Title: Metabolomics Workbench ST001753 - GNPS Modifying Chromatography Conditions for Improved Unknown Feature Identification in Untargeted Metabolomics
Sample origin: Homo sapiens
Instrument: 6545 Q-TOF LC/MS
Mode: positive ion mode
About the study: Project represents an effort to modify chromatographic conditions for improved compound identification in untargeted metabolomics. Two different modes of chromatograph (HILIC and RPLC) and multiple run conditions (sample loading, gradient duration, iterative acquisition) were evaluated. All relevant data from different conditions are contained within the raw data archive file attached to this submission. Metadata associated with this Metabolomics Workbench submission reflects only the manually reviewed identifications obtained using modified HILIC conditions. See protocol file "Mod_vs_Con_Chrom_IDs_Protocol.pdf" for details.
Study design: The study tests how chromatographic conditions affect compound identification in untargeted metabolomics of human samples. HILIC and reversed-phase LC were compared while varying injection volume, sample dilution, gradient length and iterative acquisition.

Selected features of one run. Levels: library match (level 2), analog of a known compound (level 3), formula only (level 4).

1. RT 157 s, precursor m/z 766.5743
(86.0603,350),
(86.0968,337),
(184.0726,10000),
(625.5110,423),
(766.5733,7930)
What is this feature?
Ion formula C44H81NO7P+; adduct and structure open.
Annotated peaks: 766.5733 precursor; 184.0726 C5H15NO4P+

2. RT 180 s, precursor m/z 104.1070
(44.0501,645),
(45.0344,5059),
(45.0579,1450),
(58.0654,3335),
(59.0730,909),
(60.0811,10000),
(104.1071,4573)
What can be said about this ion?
Ion formula C5H14NO+; adduct and structure open.
Annotated peaks: 104.1071 precursor; 60.0811 C3H10N+ (C2H4O lost); 58.0654 C3H8N+ (C2H6O lost); 45.0344 C2H5O+ (C3H9N lost); 44.0501 C2H6N+ (C3H8O lost)

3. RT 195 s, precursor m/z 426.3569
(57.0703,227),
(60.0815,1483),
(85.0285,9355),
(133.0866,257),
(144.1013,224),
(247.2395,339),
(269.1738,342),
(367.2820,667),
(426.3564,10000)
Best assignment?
Ion formula C25H48NO4+; adduct and structure open.
Annotated peaks: 426.3564 precursor; 367.2820 C22H39O4+ (C3H9N lost); 85.0285 C4H5O2+; 60.0815 C3H10N+

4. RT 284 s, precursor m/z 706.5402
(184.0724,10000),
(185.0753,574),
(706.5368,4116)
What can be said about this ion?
C38H77NO8P+; most likely C38H76NO8P as [M+H]+. No structure assigned.
Annotated peaks: 706.5368 precursor; 184.0724 C5H15NO4P+

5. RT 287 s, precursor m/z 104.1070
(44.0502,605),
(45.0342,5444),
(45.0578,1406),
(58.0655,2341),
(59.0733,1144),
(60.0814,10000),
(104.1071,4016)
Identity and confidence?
Ion formula C5H14NO+; adduct and structure open.
Annotated peaks: 104.1071 precursor; 60.0814 C3H10N+ (C2H4O lost); 58.0655 C3H8N+ (C2H6O lost); 45.0342 C2H5O+ (C3H9N lost); 44.0502 C2H6N+ (C3H8O lost)

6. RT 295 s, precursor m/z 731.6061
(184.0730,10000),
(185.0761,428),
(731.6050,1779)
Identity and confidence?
Ion formula C41H84N2O6P+; adduct and structure open.
Annotated peaks: 731.6050 precursor; 184.0730 C5H15NO4P+

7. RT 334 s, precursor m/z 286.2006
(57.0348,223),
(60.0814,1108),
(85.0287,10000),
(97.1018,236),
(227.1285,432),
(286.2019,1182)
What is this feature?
Ion formula C15H28NO4+; adduct and structure open.
Annotated peaks: 286.2019 precursor; 227.1285 C12H19O4+ (C3H9N lost); 85.0287 C4H5O2+; 60.0814 C3H10N+

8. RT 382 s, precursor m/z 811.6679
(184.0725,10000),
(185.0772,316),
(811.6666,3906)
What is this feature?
Lipid SM 42:3;O2 (C47H91N2O6P, [M+H]+); chains and positions are not fixed.
Annotated peaks: 811.6666 precursor; 184.0725 C5H15NO4P+

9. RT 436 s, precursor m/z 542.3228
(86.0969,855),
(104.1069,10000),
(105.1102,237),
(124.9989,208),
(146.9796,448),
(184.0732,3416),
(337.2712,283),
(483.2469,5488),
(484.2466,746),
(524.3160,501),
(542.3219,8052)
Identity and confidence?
C26H50NNaO7P+; most likely C26H50NO7P as [M+Na]+. No structure assigned.
Annotated peaks: 542.3219 precursor; 484.2466 C22H40NNaO7P+ (C4H10 lost); 483.2469 C23H41NaO7P+ (C3H9N lost); 104.1069 C5H14NO+; 86.0969 C5H12N+

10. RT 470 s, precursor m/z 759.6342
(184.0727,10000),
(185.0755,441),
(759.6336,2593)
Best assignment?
Lipid SM 38:1;O2 (C43H87N2O6P, [M+H]+); chains and positions are not fixed.
Annotated peaks: 759.6336 precursor; 184.0727 C5H15NO4P+

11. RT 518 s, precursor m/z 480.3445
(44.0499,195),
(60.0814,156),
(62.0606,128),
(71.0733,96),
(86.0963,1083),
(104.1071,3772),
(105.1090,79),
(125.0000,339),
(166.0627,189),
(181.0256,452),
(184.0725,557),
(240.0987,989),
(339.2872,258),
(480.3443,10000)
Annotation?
Ion formula C24H51NO6P+; adduct and structure open.
Annotated peaks: 480.3443 precursor; 339.2872 C21H39O3+; 240.0987 C8H19NO5P+; 184.0725 C5H15NO4P+; 181.0256 C5H10O5P+; 166.0627 C5H13NO3P+; 125.0000 C2H6O4P+; 104.1071 C5H14NO+; 86.0963 C5H12N+; 60.0814 C3H10N+; 44.0499 C2H6N+

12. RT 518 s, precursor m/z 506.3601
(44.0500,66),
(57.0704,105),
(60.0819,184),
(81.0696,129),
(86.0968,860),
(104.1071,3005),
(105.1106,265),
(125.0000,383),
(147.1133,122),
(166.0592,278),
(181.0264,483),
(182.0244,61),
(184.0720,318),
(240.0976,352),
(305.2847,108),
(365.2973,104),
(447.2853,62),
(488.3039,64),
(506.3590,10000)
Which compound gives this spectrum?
Lipid LPC O-18:2 (C26H52NO6P, [M+H]+); chains and positions are not fixed.
Annotated peaks: 506.3590 precursor; 240.0976 C8H19NO5P+; 184.0720 C5H15NO4P+; 181.0264 C5H10O5P+; 125.0000 C2H6O4P+; 104.1071 C5H14NO+; 86.0968 C5H12N+; 81.0696 C6H9+; 60.0819 C3H10N+

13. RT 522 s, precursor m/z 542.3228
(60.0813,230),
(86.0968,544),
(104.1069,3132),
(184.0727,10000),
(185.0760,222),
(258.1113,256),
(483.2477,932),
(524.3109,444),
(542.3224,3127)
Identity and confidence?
Lipid LPC 20:5 (C28H48NO7P, [M+H]+), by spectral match.
Annotated peaks: 542.3224 precursor; 524.3109 C28H47NO6P+ (H2O lost); 184.0727 C5H15NO4P+; 104.1069 C5H14NO+; 86.0968 C5H12N+; 60.0813 C3H10N+

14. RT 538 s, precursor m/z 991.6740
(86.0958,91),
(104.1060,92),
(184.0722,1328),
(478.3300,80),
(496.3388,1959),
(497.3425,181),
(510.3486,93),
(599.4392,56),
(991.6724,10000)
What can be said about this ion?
Ion formula C48H101N2O14P2+; adduct and structure open.
Annotated peaks: 991.6724 precursor; 184.0722 C5H15NO4P+; 104.1060 C5H14NO+; 86.0958 C5H12N+

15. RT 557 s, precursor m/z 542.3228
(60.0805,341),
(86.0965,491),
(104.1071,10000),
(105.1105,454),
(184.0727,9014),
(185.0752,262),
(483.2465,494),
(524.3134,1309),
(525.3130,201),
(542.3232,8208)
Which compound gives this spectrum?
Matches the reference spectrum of LPC 20:5: C28H48NO7P, ion [M+H]+. The chain is known only by its carbons and double bonds.
Annotated peaks: 542.3232 precursor; 524.3134 C28H47NO6P+ (H2O lost); 184.0727 C5H15NO4P+; 104.1071 C5H14NO+; 86.0965 C5H12N+; 60.0805 C3H10N+

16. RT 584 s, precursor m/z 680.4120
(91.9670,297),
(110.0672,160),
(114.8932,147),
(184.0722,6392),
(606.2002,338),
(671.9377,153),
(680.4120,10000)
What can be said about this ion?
Unassigned.

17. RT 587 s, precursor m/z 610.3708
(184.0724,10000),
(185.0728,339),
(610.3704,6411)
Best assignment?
Ion formula C29H57NO10P+; adduct and structure open.
Annotated peaks: 610.3704 precursor; 184.0724 C5H15NO4P+

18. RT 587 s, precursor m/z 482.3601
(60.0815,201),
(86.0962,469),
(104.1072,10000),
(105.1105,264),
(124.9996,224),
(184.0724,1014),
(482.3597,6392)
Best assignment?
LPC O-16:0, C24H52NO6P, [M+H]+ (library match).
Annotated peaks: 482.3597 precursor; 184.0724 C5H15NO4P+; 124.9996 C2H6O4P+; 104.1072 C5H14NO+; 86.0962 C5H12N+; 60.0815 C3H10N+

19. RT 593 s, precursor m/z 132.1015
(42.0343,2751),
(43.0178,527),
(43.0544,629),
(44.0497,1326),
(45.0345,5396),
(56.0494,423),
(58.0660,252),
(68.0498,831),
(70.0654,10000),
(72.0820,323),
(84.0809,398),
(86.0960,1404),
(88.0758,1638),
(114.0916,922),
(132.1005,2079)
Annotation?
Formula C6H13NO2, ion [M+H]+. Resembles 4-(2-Hydroxyethyl)morpholine (OCCN1CCOCC1) but not peak for peak; possibly an isomer.
Annotated peaks: 132.1005 precursor; 114.0916 C6H12NO+ (H2O lost); 88.0758 C4H10NO+ (C2H4O lost); 84.0809 C5H10N+ (CH4O2 lost); 70.0654 C4H8N+ (C2H6O2 lost); 68.0498 C4H6N+ (C2H8O2 lost); 56.0494 C3H6N+ (C3H8O2 lost); 45.0345 C2H5O+ (C4H9NO lost); 44.0497 C2H6N+ (C4H8O2 lost); 43.0544 C3H7+ (C3H7NO2 lost); 42.0343 C2H4N+ (C4H10O2 lost)

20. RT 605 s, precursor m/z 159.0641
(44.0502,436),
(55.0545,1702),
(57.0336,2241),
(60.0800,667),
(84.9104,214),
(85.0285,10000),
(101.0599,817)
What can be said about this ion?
Ion formula C7H11O4+; adduct and structure open.
Annotated peaks: 101.0599 C5H9O2+ (C2H2O2 lost); 85.0285 C4H5O2+ (C3H6O2 lost); 57.0336 C3H5O+; 55.0545 C4H7+
